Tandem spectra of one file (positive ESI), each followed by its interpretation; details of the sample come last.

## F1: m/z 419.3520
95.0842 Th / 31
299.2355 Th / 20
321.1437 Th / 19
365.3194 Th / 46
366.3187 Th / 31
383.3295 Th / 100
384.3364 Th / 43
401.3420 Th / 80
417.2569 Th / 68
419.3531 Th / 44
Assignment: Composition C27H47O3+; not identified further. RT 6.1 min.
Peak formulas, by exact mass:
95.0842 C7H11+
365.3194 C27H41+
383.3295 C27H43O+
384.3364 C27H44O+•
401.3420 C27H45O2+
419.3531 C27H47O3+ precursor

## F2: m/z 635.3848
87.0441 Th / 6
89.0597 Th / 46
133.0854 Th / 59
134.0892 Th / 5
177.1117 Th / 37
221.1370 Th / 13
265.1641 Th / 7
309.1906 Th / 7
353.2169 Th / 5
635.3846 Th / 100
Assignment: Composition C28H59O15+; not identified further. Class: Organooxygen compounds. RT 2.9 min.
Peak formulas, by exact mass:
87.0441 C4H7O2+
89.0597 C4H9O2+
133.0854 C6H13O3+
177.1117 C8H17O4+
221.1370 C10H21O5+
265.1641 C12H25O6+
309.1906 C14H29O7+
353.2169 C16H33O8+
635.3846 C28H59O15+ precursor

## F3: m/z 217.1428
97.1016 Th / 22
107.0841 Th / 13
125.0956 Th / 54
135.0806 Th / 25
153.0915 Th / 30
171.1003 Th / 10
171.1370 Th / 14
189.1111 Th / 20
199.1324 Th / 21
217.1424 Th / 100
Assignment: Likely formula C11H20O4 ([M+H]+, ion C11H21O4+). RT 4.2 min.
Peak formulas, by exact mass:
97.1016 C7H13+
125.0956 C8H13O+
135.0806 C9H11O+
171.1003 C9H15O3+
171.1370 C10H19O2+
189.1111 C9H17O4+
199.1324 C11H19O3+
217.1424 C11H21O4+ precursor
Ranked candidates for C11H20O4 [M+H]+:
azelaic acid monoethyl ester, CCOC(=O)CCCCCCCC(=O)O (0.54)
Undecanedioic acid, O=C(O)CCCCCCCCCC(=O)O (0.03)
none of these (0.43)

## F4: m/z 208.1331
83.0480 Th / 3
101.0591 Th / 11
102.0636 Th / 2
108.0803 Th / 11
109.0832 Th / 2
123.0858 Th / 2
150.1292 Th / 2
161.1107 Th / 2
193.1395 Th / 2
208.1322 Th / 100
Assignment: Composition C12H18NO2+; not identified further. RT 0.6 min.
Peak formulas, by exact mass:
83.0480 C5H7O+
101.0591 C5H9O2+
108.0803 C7H10N+
208.1322 C12H18NO2+ precursor

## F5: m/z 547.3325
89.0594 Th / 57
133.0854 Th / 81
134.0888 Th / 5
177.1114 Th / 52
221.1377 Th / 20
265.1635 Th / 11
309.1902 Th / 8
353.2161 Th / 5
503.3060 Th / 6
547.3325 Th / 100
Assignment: Composition C24H51O13+; not identified further. Class: Organooxygen compounds. RT 2.7 min.
Peak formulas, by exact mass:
89.0594 C4H9O2+
133.0854 C6H13O3+
177.1114 C8H17O4+
221.1377 C10H21O5+
265.1635 C12H25O6+
309.1902 C14H29O7+
353.2161 C16H33O8+
503.3060 C22H47O12+
547.3325 C24H51O13+ precursor

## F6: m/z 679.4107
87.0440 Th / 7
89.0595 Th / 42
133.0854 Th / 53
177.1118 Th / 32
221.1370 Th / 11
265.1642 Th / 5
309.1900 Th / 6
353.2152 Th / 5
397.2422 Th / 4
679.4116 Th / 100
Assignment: Composition C30H63O16+; not identified further. RT 2.9 min.
Peak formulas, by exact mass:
87.0440 C4H7O2+
89.0595 C4H9O2+
133.0854 C6H13O3+
177.1118 C8H17O4+
221.1370 C10H21O5+
265.1642 C12H25O6+
309.1900 C14H29O7+
353.2152 C16H33O8+
397.2422 C18H37O9+
679.4116 C30H63O16+ precursor

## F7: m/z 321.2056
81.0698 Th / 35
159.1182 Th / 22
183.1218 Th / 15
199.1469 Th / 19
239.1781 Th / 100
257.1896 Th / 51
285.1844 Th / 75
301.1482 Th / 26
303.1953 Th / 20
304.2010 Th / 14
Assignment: Composition C19H29O4+; not identified further. RT 3.7 min.
Peak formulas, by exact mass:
81.0698 C6H9+
199.1469 C15H19+
239.1781 C18H23+
257.1896 C18H25O+
285.1844 C19H25O2+
303.1953 C19H27O3+
304.2010 C19H28O3+•

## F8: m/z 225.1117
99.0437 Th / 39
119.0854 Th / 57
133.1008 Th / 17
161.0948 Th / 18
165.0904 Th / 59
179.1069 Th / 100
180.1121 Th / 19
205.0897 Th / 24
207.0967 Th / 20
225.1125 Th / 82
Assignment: Composition C12H17O4+; not identified further. RT 2.5 min.
Peak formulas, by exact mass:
99.0437 C5H7O2+
119.0854 C9H11+
133.1008 C10H13+
161.0948 C11H13O+
165.0904 C10H13O2+
179.1069 C11H15O2+
225.1125 C12H17O4+ precursor

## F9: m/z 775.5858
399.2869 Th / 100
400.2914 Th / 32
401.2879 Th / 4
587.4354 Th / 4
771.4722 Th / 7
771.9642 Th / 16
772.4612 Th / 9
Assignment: Composition C48H80NaO6+; not identified further. RT 6.2 min.

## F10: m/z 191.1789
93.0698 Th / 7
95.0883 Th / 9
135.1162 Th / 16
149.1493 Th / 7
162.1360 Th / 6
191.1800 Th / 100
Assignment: Composition C14H23+; not identified further. Possibly formed in the source. RT 5.5 min.
Peak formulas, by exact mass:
93.0698 C7H9+
135.1162 C10H15+
191.1800 C14H23+ precursor

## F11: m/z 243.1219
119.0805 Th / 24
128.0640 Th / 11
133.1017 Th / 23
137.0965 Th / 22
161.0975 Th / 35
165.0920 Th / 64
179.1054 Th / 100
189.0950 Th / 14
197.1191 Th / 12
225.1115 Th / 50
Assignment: Composition C12H19O5+; not identified further. RT 2.5 min.
Peak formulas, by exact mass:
133.1017 C10H13+
137.0965 C9H13O+
179.1054 C11H15O2+
225.1115 C12H17O4+

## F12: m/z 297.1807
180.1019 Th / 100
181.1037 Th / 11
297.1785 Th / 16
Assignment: Composition C15H25N2O4+; not identified further. Another ion of the same compound would help confirm this. RT 2.2 min.
Peak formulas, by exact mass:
180.1019 C10H14NO2+
297.1785 C15H25N2O4+ precursor

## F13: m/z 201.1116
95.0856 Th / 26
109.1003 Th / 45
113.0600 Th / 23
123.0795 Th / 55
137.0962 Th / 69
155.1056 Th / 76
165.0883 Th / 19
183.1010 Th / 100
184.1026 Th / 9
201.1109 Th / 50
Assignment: Likely formula C10H16O4 ([M+H]+, ion C10H17O4+). RT 2.6 min.
Peak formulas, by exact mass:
95.0856 C7H11+
109.1003 C8H13+
113.0600 C6H9O2+
123.0795 C8H11O+
137.0962 C9H13O+
155.1056 C9H15O2+
183.1010 C10H15O3+
201.1109 C10H17O4+ precursor

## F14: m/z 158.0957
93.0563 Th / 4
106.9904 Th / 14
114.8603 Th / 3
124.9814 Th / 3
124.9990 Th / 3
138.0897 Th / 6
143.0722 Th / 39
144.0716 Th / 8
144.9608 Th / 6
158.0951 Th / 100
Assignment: Composition C11H12N+; not identified further. Possibly formed in the source. RT 2.1 min.
Peak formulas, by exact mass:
143.0722 C10H9N+•
158.0951 C11H12N+ precursor

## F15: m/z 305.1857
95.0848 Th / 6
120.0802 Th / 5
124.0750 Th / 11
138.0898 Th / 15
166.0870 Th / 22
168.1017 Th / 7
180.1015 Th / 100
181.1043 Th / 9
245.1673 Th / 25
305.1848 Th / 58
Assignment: Composition C17H25N2O3+; not identified further. RT 3.1 min.
Peak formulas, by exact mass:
95.0848 C7H11+
120.0802 C8H10N+
124.0750 C7H10NO+
168.1017 C9H14NO2+
180.1015 C10H14NO2+
305.1848 C17H25N2O3+ precursor

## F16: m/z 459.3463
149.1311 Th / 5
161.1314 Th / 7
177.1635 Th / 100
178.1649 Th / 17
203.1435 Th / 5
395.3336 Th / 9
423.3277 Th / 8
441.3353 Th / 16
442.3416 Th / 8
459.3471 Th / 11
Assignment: Composition C29H47O4+; not identified further. RT 5.4 min.
Peak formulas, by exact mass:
149.1311 C11H17+
161.1314 C12H17+
177.1635 C13H21+
441.3353 C29H45O3+
459.3471 C29H47O4+ precursor

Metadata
Sample origin: Homo sapiens
Acquired on: maXis
Material: feces
Study: Danone fermentation study
Keywords: fecal, fermentation, fermented foods
Repository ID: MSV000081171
